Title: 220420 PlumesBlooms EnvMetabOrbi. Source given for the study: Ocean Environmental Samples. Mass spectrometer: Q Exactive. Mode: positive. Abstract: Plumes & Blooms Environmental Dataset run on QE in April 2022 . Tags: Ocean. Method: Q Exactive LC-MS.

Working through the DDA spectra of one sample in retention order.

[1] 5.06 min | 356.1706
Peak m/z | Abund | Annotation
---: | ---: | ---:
158.0728 | 36.3 | C11H10O+•
159.0806 | 16.7 | C11H11O+ (C6H15NO6 lost)
173.0960 | 15.0 | C12H13O+ (C5H13NO6 lost)
187.1116 | 13.6 | C13H15O+ (C4H11NO6 lost)
201.0911 | 13.3 | 
215.1070 | 19.2 | C14H15O2+ (C3H11NO5 lost)
229.1226 | 22.2 | C15H17O2+ (C2H9NO5 lost)
231.1380 | 17.1 | C15H19O2+ (C2H7NO5 lost)
233.1173 | 21.3 | C14H17O3+ (C3H9NO4 lost)
243.1015 | 16.5 | C15H15O3+ (C2H11NO4 lost)
247.1329 | 21.0 | C15H19O3+ (C2H7NO4 lost)
257.1173 | 24.2 | C16H17O3+ (CH9NO4 lost)
261.1122 | 25.7 | C15H17O4+ (C2H9NO3 lost)
275.1278 | 53.9 | C16H19O4+ (CH7NO3 lost)
275.1636 | 16.0 | 
279.1230 | 20.6 | C15H19O5+ (C2H7NO2 lost)
285.1123 | 13.1 | C17H17O4+ (H9NO3 lost)
285.1485 | 13.1 | 
293.1384 | 51.4 | C16H21O5+ (CH5NO2 lost)
303.1227 | 52.7 | C17H19O5+ (2 H2O + NH3 lost)
303.1591 | 31.6 | 
307.1189 | 16.4 | C16H19O6+ (CH7NO lost)
321.0963 | 13.9 | 
321.1332 | 100.0 | C17H21O6+ (H2O + NH3 lost)
321.1700 | 41.3 | 
339.1440 | 81.4 | C17H23O7+ (NH3 lost)
339.1807 | 18.3 | 
356.1719 | 19.0 | C17H26NO7+ precursor
Result: Likely formula C17H22O7 ([M+NH4]+, ion C17H26NO7+). Estimated probability 0.99.

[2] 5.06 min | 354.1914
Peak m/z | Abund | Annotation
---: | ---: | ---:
95.0856 | 5.4 | C7H11+
107.0857 | 6.4 | C8H11+
125.0963 | 7.2 | C8H13O+
143.1068 | 100.0 | C8H15O2+
173.0961 | 5.9 | C12H13O+ (C6H15NO5 lost)
187.1123 | 5.7 | C13H15O+ (C5H13NO5 lost)
217.1224 | 5.4 | C14H17O2+ (C4H11NO4 lost)
227.1071 | 5.5 | C15H15O2+ (C3H13NO4 lost)
229.1230 | 6.0 | C15H17O2+ (C3H11NO4 lost)
231.1022 | 6.6 | 
231.1381 | 6.9 | C15H19O2+ (C3H9NO4 lost)
245.1178 | 8.0 | C15H17O3+ (C3H11NO3 lost)
255.1383 | 8.6 | C17H19O2+ (CH9NO4 lost)
259.1332 | 6.3 | C16H19O3+ (C2H9NO3 lost)
273.1128 | 11.2 | C16H17O4+ (C2H11NO2 lost)
273.1489 | 16.8 | C17H21O3+ (CH7NO3 lost)
291.1231 | 15.3 | C16H19O5+ (C2H9NO lost)
291.1594 | 11.0 | C17H23O4+ (CH5NO2 lost)
301.1074 | 8.5 | 
301.1439 | 19.2 | C18H21O4+ (2 H2O + NH3 lost)
308.1864 | 11.2 | C17H26NO4+ (CH2O2 lost)
319.1181 | 21.4 | 
319.1547 | 36.7 | C18H23O5+ (H2O + NH3 lost)
322.1295 | 5.5 | 
336.1457 | 7.5 | 
337.1284 | 28.3 | 
337.1658 | 32.1 | C18H25O6+ (NH3 lost)
354.1917 | 20.0 | C18H28NO6+ precursor
Result: The ion is C18H28NO6+. Estimated probability 1.00.

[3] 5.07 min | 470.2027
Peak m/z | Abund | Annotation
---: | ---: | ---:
283.1333 | 21.1 | 
297.1490 | 25.9 | C19H21O3+ (C3H11NO7 lost)
311.1278 | 27.6 | C19H19O4+ (C3H13NO6 lost)
315.1203 | 19.3 | 
325.1436 | 28.9 | C20H21O4+ (C2H11NO6 lost)
329.1385 | 30.5 | C19H21O5+ (C3H11NO5 lost)
339.1230 | 22.0 | C20H19O5+ (C2H13NO5 lost)
343.1547 | 34.0 | C20H23O5+ (C2H9NO5 lost)
347.1498 | 18.8 | C19H23O6+ (C3H9NO4 lost)
353.1381 | 25.2 | C21H21O5+ (CH11NO5 lost)
353.1754 | 20.1 | 
357.1333 | 34.9 | C20H21O6+ (C2H11NO4 lost)
361.1662 | 19.8 | 
371.1490 | 49.8 | C21H23O6+ (CH9NO4 lost)
371.1870 | 24.0 | 
375.1441 | 33.6 | C20H23O7+ (C2H9NO3 lost)
389.1596 | 67.1 | C21H25O7+ (CH7NO3 lost)
393.1563 | 21.0 | 
399.1385 | 31.6 | 
399.1817 | 24.0 | 
403.1402 | 23.2 | C21H23O8+ (CH9NO2 lost)
407.1751 | 33.4 | 
417.1509 | 72.9 | 
417.1966 | 22.2 | 
421.1503 | 20.6 | C21H25O9+ (CH7NO lost)
435.1658 | 100.0 | C22H27O9+ (H2O + NH3 lost)
453.1800 | 53.8 | 
470.2033 | 34.1 | C22H32NO10+ precursor
Result: Likely formula C22H28O10 ([M+NH4]+, ion C22H32NO10+). Estimated probability 0.94.
